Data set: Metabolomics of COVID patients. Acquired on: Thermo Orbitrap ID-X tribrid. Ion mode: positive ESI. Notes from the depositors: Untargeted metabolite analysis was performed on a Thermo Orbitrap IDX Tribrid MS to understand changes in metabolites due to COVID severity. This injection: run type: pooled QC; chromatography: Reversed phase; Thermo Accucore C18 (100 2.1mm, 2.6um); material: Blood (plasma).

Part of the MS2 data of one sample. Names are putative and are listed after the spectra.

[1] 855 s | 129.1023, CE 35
strong (>30%): 55.0543 [C4H7+ loss of C2H6N2O] 56.0495 [C3H6N+ loss of C3H7NO] 59.0492 [C3H7O+ loss of C3H6N2] 83.0604 [C4H7N2+ loss of C2H6O] 84.0683 85.0761 [C4H9N2+ loss of C2H4O] 86.0601 [C4H8NO+ loss of C2H5N] 97.0760 [C5H9N2+ loss of CH4O] 98.0839 129.1021 [C6H13N2O+ (precursor)]
medium (5-30%): 54.0338 [C3H4N+ loss of C3H9NO] 58.0653 [C3H8N+ loss of C3H5NO] 69.0698 [C5H9+ loss of CH4N2O] 70.0653 [C4H8N+ loss of C2H5NO] 71.0687 72.0445 [C3H6NO+ loss of C3H7N] 74.9181 88.9520 94.0258 97.0649 99.0918 [C5H11N2+ loss of CH2O] 101.0793
[2] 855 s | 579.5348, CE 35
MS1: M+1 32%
strong (>30%): 579.5342 [C37H71O4+ (precursor)]
medium (5-30%): 81.0698 [C6H9+] 83.0854 [C6H11+] 85.1011 [C6H13+] 95.0854 [C7H11+] 97.1010 [C7H13+] 109.1010 [C8H13+]
weak (<5%): 102.0550 111.1165 [C8H15+] 123.1168 [C9H15+] 136.9536 239.2364 [C16H31O+] 274.9132 489.1595
[3] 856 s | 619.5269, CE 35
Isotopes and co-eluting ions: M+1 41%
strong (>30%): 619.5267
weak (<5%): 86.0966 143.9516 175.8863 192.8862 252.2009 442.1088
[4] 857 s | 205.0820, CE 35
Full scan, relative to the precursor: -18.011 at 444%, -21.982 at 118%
strong (>30%): 56.0495 [C3H6N+] 57.0699 [C4H9+] 84.9597 130.0498 [C5H8NO3+ loss of C2H5NO2] 149.0231
medium (5-30%): 56.9649 57.0825 65.0386 [C5H5+] 70.9805 72.0809 [C4H10N+] 82.9459 93.0336 [C6H5O+] 99.0443 [C5H7O2+] 102.0549 [C4H8NO2+] 110.9405 112.9565 121.0284 122.0709 134.9713 158.9967 159.0501
weak (<5%): 112.0907
[5] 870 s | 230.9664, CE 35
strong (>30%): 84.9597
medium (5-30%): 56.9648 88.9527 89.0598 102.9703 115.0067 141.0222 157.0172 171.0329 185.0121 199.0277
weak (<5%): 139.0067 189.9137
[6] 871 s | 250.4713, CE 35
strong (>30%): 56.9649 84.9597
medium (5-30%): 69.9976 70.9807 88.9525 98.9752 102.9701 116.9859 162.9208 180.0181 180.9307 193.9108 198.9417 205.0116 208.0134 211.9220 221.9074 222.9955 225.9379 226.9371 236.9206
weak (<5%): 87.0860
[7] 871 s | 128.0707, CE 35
strong (>30%): 70.0652 [C4H8N+ loss of C2H2O2] 100.0757 [C5H10NO+ loss of CO]
medium (5-30%): 83.0730 128.0705 [C6H10NO2+ (precursor)]
weak (<5%): 55.0543 [C4H7+ loss of C2H3NO2] 82.0651 [C5H8N+ loss of CH2O2]
[8] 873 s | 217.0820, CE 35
strong (>30%): 86.0601 [C4H8NO+] 129.0658 [C5H9N2O2+ loss of C3H4O3]
medium (5-30%): 56.0496 [C3H6N+] 56.9649 58.9605 72.0446 [C3H6NO+] 84.9597 88.9526 102.0549 [C4H8NO2+] 130.0499 [C5H8NO3+ loss of C3H5NO2] 132.0654 [C5H10NO3+ loss of C3H3NO2] 143.0814 [C6H11N2O2+ loss of C2H2O3] 154.9075 189.0865 [C7H13N2O4+ loss of CO] 217.0818 [C8H13N2O5+ (precursor)]
weak (<5%): 58.0653 [C3H8N+] 210.9213

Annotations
1 (129.1023): Ion formula C6H13N2O+; adduct and structure open.
Structure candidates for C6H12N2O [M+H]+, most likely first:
- 1-(methoxymethyl)-3-methyl-2H-imidazole, COCN1C=CN(C)C1: 0.13
- 3-oxa-1,5-diazabicyclo[3.2.2]nonane, C1CN2CCN1COC2: 0.06
- none of these: 0.81
2 (579.5348): Ion formula C37H71O4+; adduct and structure open. Class: Glycerolipids.
3 (619.5269): No confident match or formula.
4 (205.0820): Ion formula C7H13N2O5+; adduct and structure open. Another ion of the same compound would help confirm this.
5 (230.9664): Unknown.
6 (250.4713): No confident match or formula.
7 (128.0707): Ion formula C6H10NO2+; adduct and structure open.
Structure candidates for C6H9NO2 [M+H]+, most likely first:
- 5,6,7,7a-tetrahydro-3H-pyrrolo[1,2-c][1,3]oxazol-1-one, O=C1OCN2CCCC12: 0.21
- none of these: 0.79
8 (217.0820): Ion formula C8H13N2O5+; adduct and structure open.
Structure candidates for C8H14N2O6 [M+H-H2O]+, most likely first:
- Ethylenediaminetriacetic acid, O=C(O)CNCCN(CC(=O)O)CC(=O)O: 0.30
- none of these: 0.70
